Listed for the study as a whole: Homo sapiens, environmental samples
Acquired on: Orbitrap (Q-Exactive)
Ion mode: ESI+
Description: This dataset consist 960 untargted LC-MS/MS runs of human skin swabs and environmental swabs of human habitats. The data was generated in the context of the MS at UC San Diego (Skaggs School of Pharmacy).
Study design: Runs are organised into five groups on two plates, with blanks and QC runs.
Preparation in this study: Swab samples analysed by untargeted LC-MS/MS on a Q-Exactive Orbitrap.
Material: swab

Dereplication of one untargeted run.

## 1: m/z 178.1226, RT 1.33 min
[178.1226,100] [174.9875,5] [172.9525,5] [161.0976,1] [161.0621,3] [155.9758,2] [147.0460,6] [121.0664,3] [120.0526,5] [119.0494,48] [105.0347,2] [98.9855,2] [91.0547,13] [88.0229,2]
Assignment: Composition C11H16NO+; not identified further.
Peak formulas, by exact mass: 178.1226 C11H16NO+ precursor; 119.0494 C8H7O+; 91.0547 C7H7+

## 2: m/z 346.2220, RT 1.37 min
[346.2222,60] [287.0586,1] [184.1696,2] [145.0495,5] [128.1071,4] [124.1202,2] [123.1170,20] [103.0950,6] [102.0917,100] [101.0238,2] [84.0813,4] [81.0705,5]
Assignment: Composition C17H32NO6+; not identified further.
Peak formulas, by exact mass: 346.2222 C17H32NO6+ precursor; 145.0495 C6H9O4+; 102.0917 C5H12NO+; 81.0705 C6H9+

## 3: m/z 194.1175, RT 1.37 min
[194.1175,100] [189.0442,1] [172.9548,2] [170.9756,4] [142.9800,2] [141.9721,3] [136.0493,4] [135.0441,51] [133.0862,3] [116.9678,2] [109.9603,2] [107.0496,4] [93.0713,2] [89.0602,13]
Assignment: Composition C11H16NO2+; not identified further.
Peak formulas, by exact mass: 194.1175 C11H16NO2+ precursor; 135.0441 C8H7O2+; 107.0496 C7H7O+

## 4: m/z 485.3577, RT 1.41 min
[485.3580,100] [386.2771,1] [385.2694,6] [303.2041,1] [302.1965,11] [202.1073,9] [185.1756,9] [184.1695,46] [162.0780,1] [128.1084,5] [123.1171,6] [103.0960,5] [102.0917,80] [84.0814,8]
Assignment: C26H49N2O6+; most likely C26H48N2O6 as [M+H]+. No structure assigned.
Peak formulas, by exact mass: 485.3580 C26H49N2O6+ precursor; 385.2694 C20H37N2O5+; 302.1965 C15H28NO5+; 202.1073 C9H16NO4+; 184.1695 C11H22NO+; 102.0917 C5H12NO+; 84.0814 C5H10N+
Candidates for C26H48N2O6 [M+H]+, with the chance of each: 0.49 CC1(C)CC(OC(=O)CCC(=O)OC2CC(C)(C)N(CCO)C(C)(C)C2)CC(C)(C)N1CCO; 0.05 CCON1C(C)(C)CC(OC(=O)CCC(=O)OC2CC(C)(C)N(OCC)C(C)(C)C2)CC1(C)C; 0.46 none of these

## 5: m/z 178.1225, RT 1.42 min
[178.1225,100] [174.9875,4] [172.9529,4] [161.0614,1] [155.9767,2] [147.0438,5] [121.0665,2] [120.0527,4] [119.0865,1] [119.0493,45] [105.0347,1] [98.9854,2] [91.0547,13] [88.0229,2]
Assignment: Composition C11H16NO+; not identified further.
Peak formulas, by exact mass: 178.1225 C11H16NO+ precursor; 119.0493 C8H7O+; 91.0547 C7H7+

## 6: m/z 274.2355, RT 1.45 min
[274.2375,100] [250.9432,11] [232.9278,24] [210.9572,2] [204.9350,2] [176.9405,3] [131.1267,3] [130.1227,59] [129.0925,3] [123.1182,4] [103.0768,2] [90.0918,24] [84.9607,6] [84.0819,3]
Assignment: No annotation.

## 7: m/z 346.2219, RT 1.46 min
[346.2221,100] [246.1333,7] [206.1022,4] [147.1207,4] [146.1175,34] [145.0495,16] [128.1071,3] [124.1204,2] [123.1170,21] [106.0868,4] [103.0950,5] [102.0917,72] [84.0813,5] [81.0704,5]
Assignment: C17H32NO6+; most likely C17H31NO6 as [M+H]+. No structure assigned.
Peak formulas, by exact mass: 346.2221 C17H32NO6+ precursor; 246.1333 C11H20NO5+; 206.1022 C8H16NO5+; 146.1175 C7H16NO2+; 145.0495 C6H9O4+; 106.0868 C4H12NO2+; 102.0917 C5H12NO+; 84.0813 C5H10N+; 81.0704 C6H9+
Candidates for C17H31NO6 [M+H]+, with the chance of each: 0.15 CC1(C)CC(O)CC(C)(C)N1CCOCCOC(=O)CCC(=O)O (in silico); 0.85 none of these

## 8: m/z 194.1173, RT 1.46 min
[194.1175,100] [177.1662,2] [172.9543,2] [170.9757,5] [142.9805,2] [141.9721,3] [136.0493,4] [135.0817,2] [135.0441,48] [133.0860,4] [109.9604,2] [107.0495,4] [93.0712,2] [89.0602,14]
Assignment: Composition C11H16NO2+; not identified further.
Peak formulas, by exact mass: 194.1175 C11H16NO2+ precursor; 135.0817 C9H11O+; 135.0441 C8H7O2+; 107.0495 C7H7O+

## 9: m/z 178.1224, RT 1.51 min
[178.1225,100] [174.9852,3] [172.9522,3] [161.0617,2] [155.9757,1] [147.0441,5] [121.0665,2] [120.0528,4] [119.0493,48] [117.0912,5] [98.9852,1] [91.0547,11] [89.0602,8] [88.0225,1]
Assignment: Composition C11H16NO+; not identified further.
Peak formulas, by exact mass: 178.1225 C11H16NO+ precursor; 119.0493 C8H7O+; 91.0547 C7H7+

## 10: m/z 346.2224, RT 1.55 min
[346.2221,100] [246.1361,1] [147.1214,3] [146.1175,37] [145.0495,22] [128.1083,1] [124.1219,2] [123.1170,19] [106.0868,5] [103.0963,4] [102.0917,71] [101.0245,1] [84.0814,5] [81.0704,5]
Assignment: C17H32NO6+; most likely C17H31NO6 as [M+H]+. No structure assigned.
Peak formulas, by exact mass: 346.2221 C17H32NO6+ precursor; 146.1175 C7H16NO2+; 145.0495 C6H9O4+; 106.0868 C4H12NO2+; 102.0917 C5H12NO+; 84.0814 C5H10N+; 81.0704 C6H9+
Candidates for C17H31NO6 [M+H]+, with the chance of each: 0.16 CC1(C)CC(OC(=O)CCC(=O)OCCO)CC(C)(C)N1CCO (in silico); 0.05 CC1(C)CC(OCCOC(=O)CCC(=O)O)CC(C)(C)N1CCO (in silico); 0.79 none of these

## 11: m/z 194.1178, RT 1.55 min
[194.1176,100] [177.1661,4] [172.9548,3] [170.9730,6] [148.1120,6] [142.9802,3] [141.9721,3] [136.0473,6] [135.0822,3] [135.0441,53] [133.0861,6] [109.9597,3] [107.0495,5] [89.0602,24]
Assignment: Composition C11H16NO2+; not identified further.
Peak formulas, by exact mass: 194.1176 C11H16NO2+ precursor; 148.1120 C10H14N+; 135.0441 C8H7O2+; 107.0495 C7H7O+
Candidates for C11H16NO2 [M]+, with the chance of each: 0.15 (4-carboxyphenyl)methyl-trimethylazanium, C[N+](C)(C)Cc1ccc(C(=O)O)cc1; 0.07 C[N+](C)(C)CC(=O)c1ccc(O)cc1 (in silico); 0.78 none of these

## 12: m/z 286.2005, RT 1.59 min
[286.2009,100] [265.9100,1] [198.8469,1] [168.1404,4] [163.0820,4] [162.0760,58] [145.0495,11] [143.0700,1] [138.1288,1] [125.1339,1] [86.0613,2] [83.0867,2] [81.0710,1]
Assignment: Composition C15H28NO4+; not identified further.
Peak formulas, by exact mass: 286.2009 C15H28NO4+ precursor; 162.0760 C6H12NO4+; 145.0495 C6H9O4+

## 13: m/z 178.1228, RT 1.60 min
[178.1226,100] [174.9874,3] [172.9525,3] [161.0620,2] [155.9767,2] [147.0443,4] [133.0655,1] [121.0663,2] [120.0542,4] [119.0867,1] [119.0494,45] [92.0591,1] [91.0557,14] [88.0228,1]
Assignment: Composition C11H16NO+; not identified further.
Peak formulas, by exact mass: 178.1226 C11H16NO+ precursor; 119.0494 C8H7O+

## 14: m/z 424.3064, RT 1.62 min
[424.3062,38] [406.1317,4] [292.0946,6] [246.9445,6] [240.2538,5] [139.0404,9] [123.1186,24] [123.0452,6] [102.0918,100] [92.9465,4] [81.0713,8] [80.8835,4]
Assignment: Composition C24H42NO5+; not identified further. This ion alone may not settle the call.
Peak formulas, by exact mass: 424.3062 C24H42NO5+ precursor; 123.0452 C7H7O2+; 102.0918 C5H12NO+

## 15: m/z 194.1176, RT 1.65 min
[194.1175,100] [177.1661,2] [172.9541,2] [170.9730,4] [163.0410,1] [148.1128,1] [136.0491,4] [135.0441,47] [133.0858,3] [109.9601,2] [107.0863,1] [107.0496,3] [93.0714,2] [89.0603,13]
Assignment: Composition C11H16NO2+; not identified further.
Peak formulas, by exact mass: 194.1175 C11H16NO2+ precursor; 135.0441 C8H7O2+; 107.0496 C7H7O+

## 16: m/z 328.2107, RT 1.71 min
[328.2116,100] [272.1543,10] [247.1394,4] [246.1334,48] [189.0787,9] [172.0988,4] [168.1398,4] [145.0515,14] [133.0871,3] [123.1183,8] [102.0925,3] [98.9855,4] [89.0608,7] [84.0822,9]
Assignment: Not annotated.

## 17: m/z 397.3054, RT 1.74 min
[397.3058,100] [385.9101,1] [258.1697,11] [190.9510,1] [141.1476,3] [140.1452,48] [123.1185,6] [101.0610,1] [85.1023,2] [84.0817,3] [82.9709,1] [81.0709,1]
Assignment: No annotation.

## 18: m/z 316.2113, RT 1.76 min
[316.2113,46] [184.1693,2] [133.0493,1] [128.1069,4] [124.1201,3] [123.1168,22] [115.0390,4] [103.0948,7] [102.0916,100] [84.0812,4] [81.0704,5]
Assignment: C16H30NO5+; most likely C16H29NO5 as [M+H]+. No structure assigned.
Peak formulas, by exact mass: 316.2113 C16H30NO5+ precursor; 115.0390 C5H7O3+; 102.0916 C5H12NO+; 81.0704 C6H9+
Candidates for C16H29NO5 [M+H]+, with the chance of each: 0.11 COC(=O)CCC(=O)OCCN1C(C)(C)CC(O)CC1(C)C; 0.03 CC1(C)CC(OC(=O)CCCC(=O)O)CC(C)(C)N1CCO (in silico); 0.03 COC(=O)CCC(=O)OC1CC(C)(C)N(CCO)C(C)(C)C1 (in silico); 0.83 none of these

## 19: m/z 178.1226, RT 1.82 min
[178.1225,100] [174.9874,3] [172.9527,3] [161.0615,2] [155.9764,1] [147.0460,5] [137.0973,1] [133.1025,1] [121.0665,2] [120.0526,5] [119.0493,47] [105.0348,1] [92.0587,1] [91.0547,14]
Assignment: Composition C11H16NO+; not identified further.
Peak formulas, by exact mass: 178.1225 C11H16NO+ precursor; 119.0493 C8H7O+; 91.0547 C7H7+

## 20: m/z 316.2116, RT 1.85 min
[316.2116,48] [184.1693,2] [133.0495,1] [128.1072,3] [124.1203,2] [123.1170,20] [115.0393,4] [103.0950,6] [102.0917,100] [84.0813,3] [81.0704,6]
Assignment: Composition C16H30NO5+; not identified further.
Peak formulas, by exact mass: 316.2116 C16H30NO5+ precursor; 102.0917 C5H12NO+; 81.0704 C6H9+
